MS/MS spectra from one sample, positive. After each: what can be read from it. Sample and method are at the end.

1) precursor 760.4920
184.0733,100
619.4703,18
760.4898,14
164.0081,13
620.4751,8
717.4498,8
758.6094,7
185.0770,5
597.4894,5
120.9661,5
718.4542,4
Composition C41H72NNaO8P+; not identified further. It comes off at 10.5 min.
Peak formulas, by exact mass: 164.0081 C2H8NNaO4P+; 619.4703 C39H64NaO4+ (C2H8NO4P lost); 717.4498 C39H67NaO8P+ (C2H5N lost); 760.4898 C41H72NNaO8P+ precursor

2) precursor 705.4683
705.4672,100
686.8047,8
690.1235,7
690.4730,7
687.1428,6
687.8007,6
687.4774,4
Not annotated. It comes off at 12.1 min.

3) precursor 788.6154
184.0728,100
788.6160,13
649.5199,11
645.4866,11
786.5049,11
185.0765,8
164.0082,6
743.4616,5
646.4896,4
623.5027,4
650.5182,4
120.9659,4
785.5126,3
Lipid: PC 36:1 (C44H86NO8P, [M+H]+). It comes off at 13.1 min.
Peak formulas, by exact mass: 645.4866 C36H70O7P+ (C8H17NO lost); 649.5199 C36H74O7P+ (C8H13NO lost); 788.6160 C44H87NO8P+ precursor

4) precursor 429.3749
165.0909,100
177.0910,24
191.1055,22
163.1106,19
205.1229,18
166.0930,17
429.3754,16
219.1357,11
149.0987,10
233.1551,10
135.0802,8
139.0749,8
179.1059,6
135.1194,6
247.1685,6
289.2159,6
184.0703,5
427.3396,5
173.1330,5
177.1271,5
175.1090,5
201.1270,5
Composition C29H49O2+; not identified further. It comes off at 10.7 min.
Peak formulas, by exact mass: 135.0802 C9H11O+; 139.0749 C8H11O2+; 165.0909 C10H13O2+; 173.1330 C13H17+; 177.0910 C11H13O2+; 177.1271 C12H17O+; 179.1059 C11H15O2+; 201.1270 C14H17O+; 205.1229 C13H17O2+; 233.1551 C15H21O2+ (C14H28 lost); 247.1685 C16H23O2+ (C13H26 lost); 289.2159 C19H29O2+ (C10H20 lost); 429.3754 C29H49O2+ precursor
Ranked candidates for C29H48O2 [M+H]+: Cc1c(C)c2c(c(C)c1O)CCC(C)(C=CCC(C)CCCC(C)CCCC(C)C)O2: 0.26; something else: 0.74

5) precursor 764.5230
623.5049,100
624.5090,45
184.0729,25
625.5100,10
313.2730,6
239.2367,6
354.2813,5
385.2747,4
Composition C43H75NO8P+; not identified further. It comes off at 11.1 min.
Peak formulas, by exact mass: 239.2367 C16H31O+; 313.2730 C19H37O3+; 354.2813 C24H36NO+; 623.5049 C41H67O4+ (C2H8NO4P lost)

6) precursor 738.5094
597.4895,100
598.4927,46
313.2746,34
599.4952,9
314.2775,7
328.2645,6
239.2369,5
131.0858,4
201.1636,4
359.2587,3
[M+H]+ of PE 36:5, C41H72NO8P (rule-based lipid annotation). Sum composition; the individual chains are not resolved. It comes off at 10.5 min.
Peak formulas, by exact mass: 239.2369 C16H31O+; 313.2746 C19H37O3+; 328.2645 C22H34NO+; 597.4895 C39H65O4+ (C2H8NO4P lost)

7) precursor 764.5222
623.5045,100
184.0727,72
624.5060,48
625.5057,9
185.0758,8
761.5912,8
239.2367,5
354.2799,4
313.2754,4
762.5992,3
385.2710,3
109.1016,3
Composition C43H75NO8P+; not identified further. It comes off at 13.1 min.
Peak formulas, by exact mass: 239.2367 C16H31O+; 354.2799 C24H36NO+; 623.5045 C41H67O4+ (C2H8NO4P lost)

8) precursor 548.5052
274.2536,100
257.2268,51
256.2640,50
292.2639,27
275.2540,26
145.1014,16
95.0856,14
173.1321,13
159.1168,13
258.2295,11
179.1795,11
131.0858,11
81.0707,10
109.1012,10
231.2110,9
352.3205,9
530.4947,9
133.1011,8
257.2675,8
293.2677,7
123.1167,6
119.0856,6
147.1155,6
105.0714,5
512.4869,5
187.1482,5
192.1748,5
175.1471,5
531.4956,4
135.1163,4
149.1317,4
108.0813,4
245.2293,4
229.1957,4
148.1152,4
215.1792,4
Likely formula C35H65NO3 ([M+H]+, ion C35H66NO3+). It comes off at 10.9 min.
Peak formulas, by exact mass: 81.0707 C6H9+; 95.0856 C7H11+; 109.1012 C8H13+; 119.0856 C9H11+; 123.1167 C9H15+; 131.0858 C10H11+; 133.1011 C10H13+; 135.1163 C10H15+; 145.1014 C11H13+; 159.1168 C12H15+; 173.1321 C13H17+; 179.1795 C13H23+; 187.1482 C14H19+; 192.1748 C13H22N+; 231.2110 C17H27+; 256.2640 C16H34NO+; 257.2268 C19H29+; 274.2536 C19H32N+; 292.2639 C19H34NO+; 352.3205 C22H42NO2+ (C13H24O lost); 530.4947 C35H64NO2+ (H2O lost)

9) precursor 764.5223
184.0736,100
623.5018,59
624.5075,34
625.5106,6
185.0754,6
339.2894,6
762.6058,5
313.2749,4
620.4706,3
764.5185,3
Composition C43H75NO8P+; not identified further. Likely class: Glycerophospholipids. It comes off at 11.0 min.
Peak formulas, by exact mass: 339.2894 C21H39O3+; 764.5185 C43H75NO8P+ precursor

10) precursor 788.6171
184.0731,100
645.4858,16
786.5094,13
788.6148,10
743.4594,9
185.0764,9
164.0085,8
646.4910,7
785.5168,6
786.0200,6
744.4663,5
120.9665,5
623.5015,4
PC 36:1, C44H86NO8P, [M+H]+; phosphatidylcholine by its class-specific fragments. Sum composition; the individual chains are not resolved. It comes off at 11.1 min.
Peak formulas, by exact mass: 645.4858 C36H70O7P+ (C8H17NO lost); 788.6148 C44H87NO8P+ precursor

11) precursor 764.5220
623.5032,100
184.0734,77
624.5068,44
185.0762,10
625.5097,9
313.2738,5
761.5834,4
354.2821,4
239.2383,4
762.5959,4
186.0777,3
Composition C43H75NO8P+; not identified further. It comes off at 13.1 min.
Peak formulas, by exact mass: 239.2383 C16H31O+; 313.2738 C19H37O3+; 623.5032 C41H67O4+ (C2H8NO4P lost)

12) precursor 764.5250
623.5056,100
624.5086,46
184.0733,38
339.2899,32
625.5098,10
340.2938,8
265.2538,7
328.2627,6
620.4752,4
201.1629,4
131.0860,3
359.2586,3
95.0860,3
Composition C43H75NO8P+; not identified further. Likely class: Glycerophospholipids. It comes off at 10.6 min.
Peak formulas, by exact mass: 265.2538 C18H33O+; 328.2627 C22H34NO+; 339.2899 C21H39O3+; 623.5056 C41H67O4+ (C2H8NO4P lost)

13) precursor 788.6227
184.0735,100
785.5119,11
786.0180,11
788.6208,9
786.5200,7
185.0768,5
phosphatidylcholine; PC 36:1; C44H86NO8P; [M+H]+. It comes off at 10.5 min.

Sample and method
Source given for the study: food metagenome
Mass spectrometer: maXis
Study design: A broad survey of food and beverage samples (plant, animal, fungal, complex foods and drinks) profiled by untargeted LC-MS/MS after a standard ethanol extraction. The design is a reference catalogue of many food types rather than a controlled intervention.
Material: Squid_raw
Setting: solid material, frozen
Extract: ethanol-water (19:1)
Method: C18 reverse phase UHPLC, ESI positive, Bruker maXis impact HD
Data set: GFOP - Food - Beverage - Data set 1
Tags: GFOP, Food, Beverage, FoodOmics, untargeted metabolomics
